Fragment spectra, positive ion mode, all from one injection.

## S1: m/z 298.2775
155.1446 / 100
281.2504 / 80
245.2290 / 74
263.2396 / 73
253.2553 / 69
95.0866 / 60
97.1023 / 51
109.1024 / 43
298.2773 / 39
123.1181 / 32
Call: The ion is C18H36NO2+. It comes off at 1184 s.
Peak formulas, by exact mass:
95.0866: C7H11+
97.1023: C7H13+
109.1024: C8H13+
123.1181: C9H15+
155.1446: C10H19O+
245.2290: C18H29+ (loss of 2 H2O + NH3)
253.2553: C17H33O+ (loss of CH3NO)
263.2396: C18H31O+ (loss of H2O + NH3)
281.2504: C18H33O2+ (loss of NH3)
298.2773: precursor

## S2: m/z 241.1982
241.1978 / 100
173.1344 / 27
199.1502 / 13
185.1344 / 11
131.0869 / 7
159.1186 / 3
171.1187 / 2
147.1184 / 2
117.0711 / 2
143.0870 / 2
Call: The ion is C18H25+. It comes off at 1078 s.
Peak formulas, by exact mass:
117.0711: C9H9+
131.0869: C10H11+
143.0870: C11H11+ (loss of C7H14)
147.1184: C11H15+ (loss of C7H10)
159.1186: C12H15+ (loss of C6H10)
171.1187: C13H15+ (loss of C5H10)
173.1344: C13H17+ (loss of C5H8)
185.1344: C14H17+ (loss of C4H8)
199.1502: C15H19+ (loss of C3H6)
241.1978: precursor

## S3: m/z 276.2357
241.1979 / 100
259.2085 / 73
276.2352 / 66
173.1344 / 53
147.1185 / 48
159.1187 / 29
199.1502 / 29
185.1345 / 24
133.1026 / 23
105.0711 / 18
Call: The ion is C18H30NO+. It comes off at 1065 s.
Peak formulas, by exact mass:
105.0711: C8H9+
133.1026: C10H13+
147.1185: C11H15+
159.1187: C12H15+
173.1344: C13H17+
199.1502: C15H19+ (loss of C3H11NO)
241.1979: C18H25+ (loss of H2O + NH3)
259.2085: C18H27O+ (loss of NH3)
276.2352: precursor

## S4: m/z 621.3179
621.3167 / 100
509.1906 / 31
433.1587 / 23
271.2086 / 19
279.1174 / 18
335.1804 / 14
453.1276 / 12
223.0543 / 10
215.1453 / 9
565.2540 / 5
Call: C33H51O7P2+; most likely C33H50O7P2 as [M+H]+. No structure assigned. It comes off at 1089 s.
Peak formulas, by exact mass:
215.1453: C15H19O+
271.2086: C19H27O+
433.1587: C19H31O7P2+
453.1276: C21H27O7P2+
509.1906: C25H35O7P2+
565.2540: C29H43O7P2+ (loss of C4H8)
621.3167: precursor
Possible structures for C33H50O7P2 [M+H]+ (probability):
CC(C)(C)c1ccc(OP2OCC3(CO2)COP(=O)(Oc2ccc(C(C)(C)C)cc2C(C)(C)C)OC3)c(C(C)(C)C)c1, p=30%
CC(C)(C)c1ccc(OP2(=O)OCC3(CO2)COP(=O)(c2ccc(C(C)(C)C)cc2C(C)(C)C)OC3)c(C(C)(C)C)c1 (in silico), p=4%
something else, p=66%

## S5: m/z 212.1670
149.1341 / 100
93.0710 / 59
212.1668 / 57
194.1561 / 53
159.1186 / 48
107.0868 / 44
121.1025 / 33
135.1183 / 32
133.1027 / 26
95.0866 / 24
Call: The ion is C12H22NO2+. It comes off at 1192 s.
Peak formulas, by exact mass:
93.0710: C7H9+
95.0866: C7H11+
107.0868: C8H11+
121.1025: C9H13+ (loss of C3H9NO2)
133.1027: C10H13+ (loss of C2H9NO2)
135.1183: C10H15+ (loss of C2H7NO2)
149.1341: C11H17+ (loss of CH5NO2)
159.1186: C12H15+ (loss of 2 H2O + NH3)
194.1561: C12H20NO+ (loss of H2O)
212.1668: precursor

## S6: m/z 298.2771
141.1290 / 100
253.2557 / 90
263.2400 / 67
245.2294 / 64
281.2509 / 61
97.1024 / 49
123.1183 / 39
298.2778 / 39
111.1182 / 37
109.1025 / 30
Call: The ion is C18H36NO2+. It comes off at 1119 s.
Peak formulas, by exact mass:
97.1024: C7H13+
109.1025: C8H13+
111.1182: C8H15+
123.1183: C9H15+
141.1290: C9H17O+
245.2294: C18H29+ (loss of 2 H2O + NH3)
253.2557: C17H33O+ (loss of CH3NO)
263.2400: C18H31O+ (loss of H2O + NH3)
281.2509: C18H33O2+ (loss of NH3)
298.2778: precursor

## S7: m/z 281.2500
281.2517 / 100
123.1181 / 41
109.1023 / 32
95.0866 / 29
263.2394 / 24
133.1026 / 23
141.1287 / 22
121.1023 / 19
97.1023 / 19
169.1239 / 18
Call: Level 3: C18H32O2 | [M+H]+ | FA 18:2 or isomer. It comes off at 1136 s.
Peak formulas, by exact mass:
95.0866: C7H11+
97.1023: C7H13+
109.1023: C8H13+
121.1023: C9H13+
123.1181: C9H15+
133.1026: C10H13+
169.1239: C10H17O2+
263.2394: C18H31O+ (loss of H2O)
281.2517: precursor

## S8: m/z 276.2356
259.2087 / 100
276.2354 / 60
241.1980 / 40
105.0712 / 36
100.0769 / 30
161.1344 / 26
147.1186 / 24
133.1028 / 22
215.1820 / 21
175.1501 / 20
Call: C18H30NO+; most likely C18H29NO as [M+H]+. No structure assigned. It comes off at 1190 s.
Peak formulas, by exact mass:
100.0769: C5H10NO+
105.0712: C8H9+
133.1028: C10H13+
147.1186: C11H15+
161.1344: C12H17+
175.1501: C13H19+
215.1820: C16H23+ (loss of C2H7NO)
241.1980: C18H25+ (loss of H2O + NH3)
259.2087: C18H27O+ (loss of NH3)
276.2354: precursor

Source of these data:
Organism: Mus musculus
Instrument: LTQ Orbitrap Velos
Preparation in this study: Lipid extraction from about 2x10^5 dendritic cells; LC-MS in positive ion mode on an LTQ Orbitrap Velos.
Sample: material: dendritic cells; treatment: West Nile virus wild type (WNV-NY); time: 12 h; method: lipidomics, positive mode, LTQ Orbitrap Velos
Study: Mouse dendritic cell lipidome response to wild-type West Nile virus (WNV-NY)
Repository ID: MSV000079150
